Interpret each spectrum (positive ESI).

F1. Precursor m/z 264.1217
peakList = {98.0598: (1, "C5H8NO+"), 107.0725: (12, "C7H9N+•"), 120.0802: (2, "C8H10N+"), 121.0883: 1, 171.0842: 1, 174.1268: (1, "C12H16N+"), 176.1426: (5, "C12H18N+"), 178.0853: (1, "C10H12NO2+"), 218.1163: (1, "C13H16NO2+"), 220.1322: (12, "C13H18NO2+"), 246.1112: (6, "C14H16NO3+"), 264.1217: (100, "precursor")}
-> Ion formula C14H18NO4+; adduct and structure open. (p = 0.93). Retention 1.6 min.

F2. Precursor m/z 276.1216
peakList = {107.0725: (7, "C7H9N+•"), 120.0802: (3, "C8H10N+"), 121.0880: 1, 131.0723: (6, "C9H9N+•"), 146.0958: (11, "C10H12N+"), 190.0853: (1, "C11H12NO2+"), 191.0932: (14, "C11H13NO2+•"), 202.0851: (1, "C12H12NO2+"), 204.1379: (1, "C13H18NO+"), 217.1089: 1, 232.1324: (4, "C14H18NO2+"), 248.1270: (9, "C14H18NO3+"), 276.1215: (100, "precursor")}
-> Ion formula C15H18NO4+; adduct and structure open. (p = 0.96). Retention 1.6 min.

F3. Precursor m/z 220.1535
peakList = {85.0646: (14, "C5H9O+"), 88.0754: (26, "C4H10NO+"), 98.0595: (4, "C5H8NO+"), 102.0909: (100, "C5H12NO+"), 118.0859: 3, 122.0595: (5, "C7H8NO+"), 146.0807: 2, 170.1167: (13, "C9H16NO2+"), 184.1323: (7, "C10H18NO2+"), 188.0912: 6, 188.1270: (20, "C9H18NO3+"), 202.1066: 2, 202.1427: (76, "C10H20NO3+"), 220.1536: (26, "precursor")}
-> C10H22NO4+; most likely C10H21NO4 as [M+H]+. No structure assigned. (p = 0.94). Retention 1.6 min.

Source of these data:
Source given for the study: environmental samples
Instrument: Q Exactive
Extract: solid phase extraction (PPL), methanol
Method: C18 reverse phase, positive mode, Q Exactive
Material: soil dissolved organic matter
Setting: Amazon rain-forest soil
Study: Soil DOM
Tags: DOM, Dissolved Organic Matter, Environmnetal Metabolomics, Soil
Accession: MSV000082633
